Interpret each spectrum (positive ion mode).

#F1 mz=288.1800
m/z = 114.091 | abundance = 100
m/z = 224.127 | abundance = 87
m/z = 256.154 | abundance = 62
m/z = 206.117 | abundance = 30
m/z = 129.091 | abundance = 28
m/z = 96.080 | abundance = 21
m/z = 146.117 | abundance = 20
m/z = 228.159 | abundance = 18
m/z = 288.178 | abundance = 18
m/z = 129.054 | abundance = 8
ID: Likely formula C14H25NO5 ([M+H]+, ion C14H26NO5+). Class: Fatty Acyls. Confidence 1.00. Observed at 706 s.
Peak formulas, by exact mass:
m/z 96.080 C6H10N+ loss of C8H16O5
m/z 114.091 C6H12NO+ loss of C8H14O4
m/z 129.054 C6H9O3+ loss of C8H17NO2
m/z 129.091 C7H13O2+ loss of C7H13NO3
m/z 146.117 C7H16NO2+ loss of C7H10O3
m/z 206.117 C12H16NO2+ loss of C2H10O3
m/z 224.127 C12H18NO3+ loss of C2H8O2
m/z 228.159 C12H22NO3+ loss of C2H4O2
m/z 256.154 C13H22NO4+ loss of CH4O
m/z 288.178 C14H26NO5+ (precursor)
Ranked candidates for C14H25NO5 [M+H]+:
COC(=O)CCCCCNC(=O)CCCCCC(=O)O (in silico), p=10%
COC(=O)CCCCCNC(=O)CCCCC(=O)OC (in silico), p=5%
none of these, p=85%

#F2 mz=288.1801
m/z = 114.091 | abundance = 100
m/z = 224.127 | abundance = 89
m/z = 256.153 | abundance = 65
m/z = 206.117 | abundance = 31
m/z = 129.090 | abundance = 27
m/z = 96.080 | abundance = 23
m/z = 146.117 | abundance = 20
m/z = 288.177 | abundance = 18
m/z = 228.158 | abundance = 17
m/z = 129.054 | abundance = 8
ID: Likely formula C14H25NO5 ([M+H]+, ion C14H26NO5+). Class: Fatty Acyls. Confidence 1.00. Observed at 707 s.
Peak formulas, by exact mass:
m/z 96.080 C6H10N+ loss of C8H16O5
m/z 114.091 C6H12NO+ loss of C8H14O4
m/z 129.054 C6H9O3+ loss of C8H17NO2
m/z 129.090 C7H13O2+ loss of C7H13NO3
m/z 146.117 C7H16NO2+ loss of C7H10O3
m/z 206.117 C12H16NO2+ loss of C2H10O3
m/z 224.127 C12H18NO3+ loss of C2H8O2
m/z 228.158 C12H22NO3+ loss of C2H4O2
m/z 256.153 C13H22NO4+ loss of CH4O
m/z 288.177 C14H26NO5+ (precursor)
Ranked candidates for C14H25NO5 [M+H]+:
COC(=O)CCCCCNC(=O)CCCCCC(=O)O (in silico), p=10%
COC(=O)CCCCCNC(=O)CCCCC(=O)OC (in silico), p=5%
none of these, p=85%

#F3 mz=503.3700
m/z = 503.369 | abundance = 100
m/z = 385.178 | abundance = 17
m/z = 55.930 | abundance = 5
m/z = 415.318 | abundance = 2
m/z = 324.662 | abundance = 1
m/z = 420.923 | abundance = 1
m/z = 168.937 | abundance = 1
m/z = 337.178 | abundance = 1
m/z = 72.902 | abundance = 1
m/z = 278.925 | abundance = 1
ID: Unknown. Observed at 713 s.

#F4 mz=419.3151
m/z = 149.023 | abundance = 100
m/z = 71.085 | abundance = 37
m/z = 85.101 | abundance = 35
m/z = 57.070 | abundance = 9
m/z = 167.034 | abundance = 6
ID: Ion C26H43O4+; neutral C26H42O4, RDBE 6; structure open. Observed at 715 s.
Peak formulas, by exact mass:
m/z 57.070 C4H9+
m/z 71.085 C5H11+
m/z 85.101 C6H13+
m/z 149.023 C8H5O3+
m/z 167.034 C8H7O4+

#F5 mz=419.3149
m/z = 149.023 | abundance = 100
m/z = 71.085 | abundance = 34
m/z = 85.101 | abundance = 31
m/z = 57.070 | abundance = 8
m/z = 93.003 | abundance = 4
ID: Formula C26H42O4 ([M+H]+), rings plus double bonds: 6. No structure assigned. Observed at 715 s.
Peak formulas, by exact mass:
m/z 57.070 C4H9+
m/z 71.085 C5H11+
m/z 85.101 C6H13+
m/z 149.023 C8H5O3+

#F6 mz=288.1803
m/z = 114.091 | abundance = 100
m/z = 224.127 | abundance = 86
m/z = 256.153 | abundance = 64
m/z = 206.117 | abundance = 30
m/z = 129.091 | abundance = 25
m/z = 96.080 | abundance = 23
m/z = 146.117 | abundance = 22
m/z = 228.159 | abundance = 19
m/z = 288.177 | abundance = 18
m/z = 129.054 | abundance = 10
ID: Likely formula C14H25NO5 ([M+H]+, ion C14H26NO5+). Class: Fatty Acyls. Confidence 1.00. Observed at 718 s.
Peak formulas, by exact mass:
m/z 96.080 C6H10N+ loss of C8H16O5
m/z 114.091 C6H12NO+ loss of C8H14O4
m/z 129.054 C6H9O3+ loss of C8H17NO2
m/z 129.091 C7H13O2+ loss of C7H13NO3
m/z 146.117 C7H16NO2+ loss of C7H10O3
m/z 206.117 C12H16NO2+ loss of C2H10O3
m/z 224.127 C12H18NO3+ loss of C2H8O2
m/z 228.159 C12H22NO3+ loss of C2H4O2
m/z 256.153 C13H22NO4+ loss of CH4O
m/z 288.177 C14H26NO5+ (precursor)
Ranked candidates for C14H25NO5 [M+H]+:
COC(=O)CCCCCNC(=O)CCCCCC(=O)O (in silico), p=10%
COC(=O)CCCCCNC(=O)CCCCC(=O)OC (in silico), p=5%
none of these, p=85%

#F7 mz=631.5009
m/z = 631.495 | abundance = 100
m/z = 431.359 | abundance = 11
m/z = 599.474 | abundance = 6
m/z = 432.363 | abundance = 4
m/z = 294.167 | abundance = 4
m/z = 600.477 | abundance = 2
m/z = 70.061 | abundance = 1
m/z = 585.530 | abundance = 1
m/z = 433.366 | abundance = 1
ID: Not annotated. Observed at 719 s.

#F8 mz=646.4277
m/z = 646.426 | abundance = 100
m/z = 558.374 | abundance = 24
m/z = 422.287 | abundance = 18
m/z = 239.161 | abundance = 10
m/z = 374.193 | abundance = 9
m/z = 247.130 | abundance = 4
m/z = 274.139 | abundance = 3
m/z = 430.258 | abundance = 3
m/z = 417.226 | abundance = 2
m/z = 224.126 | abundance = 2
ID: No confident match or formula. Observed at 719 s.

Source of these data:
Source given for the study: environmental samples
Acquired on: Q Exactive
Study design: Deep (>500 m) Pacific Ocean seawater samples from several sites were analysed for refractory dissolved organic matter by untargeted mass spectrometry. The design is descriptive across sampling sites, with blanks and standards as controls.
Setting: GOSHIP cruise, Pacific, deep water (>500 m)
Material: deep seawater dissolved organic matter
Dataset: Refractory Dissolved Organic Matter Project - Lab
Keywords: dissolved organic matter
Accession: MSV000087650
